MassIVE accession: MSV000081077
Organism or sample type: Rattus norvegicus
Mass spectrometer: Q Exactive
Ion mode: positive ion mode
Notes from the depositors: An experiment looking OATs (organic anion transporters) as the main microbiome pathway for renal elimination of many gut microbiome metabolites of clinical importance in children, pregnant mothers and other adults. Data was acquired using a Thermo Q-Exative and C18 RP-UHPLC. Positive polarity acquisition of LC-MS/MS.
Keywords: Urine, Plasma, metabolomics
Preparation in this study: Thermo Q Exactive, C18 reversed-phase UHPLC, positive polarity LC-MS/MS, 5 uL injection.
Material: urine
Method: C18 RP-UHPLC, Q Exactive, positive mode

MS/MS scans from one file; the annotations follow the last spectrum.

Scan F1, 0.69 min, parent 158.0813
59.0611|3  70.0656|10[C4H8N+]  72.0811|28[C4H10N+]  76.0396|7[C2H6NO2+]  84.0809|21[C5H10N+]  85.0285|4  87.0552|3  97.0649|7[C6H9O+]  98.0604|17[C5H8NO+]  100.0757|7[C5H10NO+]  102.0915|4[C5H12NO+]  112.0757|100[C6H10NO+]  113.0793|9  113.1070|3  116.0707|61[C5H10NO2+]  118.0865|15  140.0706|29[C7H10NO2+]  141.0921|3  158.0817|22[C7H12NO3+ (precursor)]
Scan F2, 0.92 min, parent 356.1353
69.9046|3  82.9545|4  121.0649|54[C8H9O+]  136.0618|18  138.0913|22[C8H12NO+]  146.0600|22[C9H8NO+]  162.0552|30[C9H8NO2+]  180.1020|100[C10H14NO2+]  181.0833|8  248.9748|6  290.9944|4  301.7664|4
Scan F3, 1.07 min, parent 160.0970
56.0497|5[C3H6N+]  57.0704|59[C4H9+]  59.0608|22  61.0401|21  72.0811|67[C4H10N+]  74.0604|13[C3H8NO+]  76.0396|100[C2H6NO2+]  85.0650|56[C5H9O+]  88.0399|6[C3H6NO2+]  98.0236|10[C4H4NO2+]  100.0758|12[C5H10NO+]  101.0711|26  108.0153|10  116.0706|37[C5H10NO2+]  116.0785|5  118.0863|28[C5H12NO2+]
Scan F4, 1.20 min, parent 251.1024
83.0605|4  84.0446|12[C4H6NO+]  101.0711|6[C4H9N2O+]  105.0336|100[C7H5O+]  106.0368|8  118.0321|4  122.0602|21[C7H8NO+]  129.0659|18[C5H9N2O2+]  130.0499|4  137.0598|9[C8H9O2+]  144.0478|4  155.0703|5[C8H11O3+]  190.0499|3  233.0849|8  234.0750|4  251.1023|5[C12H15N2O4+ (precursor)]
Scan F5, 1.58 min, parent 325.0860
122.0271|9[C3H8NO2S+]  130.0496|5[C5H8NO3+]  134.0601|26[C8H8NO+]  162.0551|100[C9H8NO2+]  163.0585|12  164.0378|5[C5H10NO3S+]  280.1653|12

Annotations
F1 (158.0813): Ion formula C7H12NO3+; adduct and structure open. (p = 1.00)
F2 (356.1353): Ion C16H22NO8+, likely [M+H]+ of C16H21NO8; structure open. Likely class: Organooxygen compounds.
Candidates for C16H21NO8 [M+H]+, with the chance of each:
- 0.21 CC(=O)NCCc1ccc(OC2OC(C(=O)O)C(O)C(O)C2O)cc1 (in silico)
- 0.79 none of these
F3 (160.0970): Ion C7H14NO3+, likely [M+H]+ of C7H13NO3; structure open. Likely class: Carboxylic acids and derivatives.
Candidates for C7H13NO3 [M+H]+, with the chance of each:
- 0.19 Gly-C5:0, CCCCC(=O)NCC(=O)O
- 0.08 Isovalerylglycine, CC(C)CC(=O)NCC(=O)O
- 0.73 none of these
F4 (251.1024): Ion formula C12H15N2O4+; adduct and structure open. Likely class: Carboxylic acids and derivatives.
F5 (325.0860): Ion C14H17N2O5S+, likely [M+H]+ of C14H16N2O5S; structure open. Likely class: Carboxylic acids and derivatives.
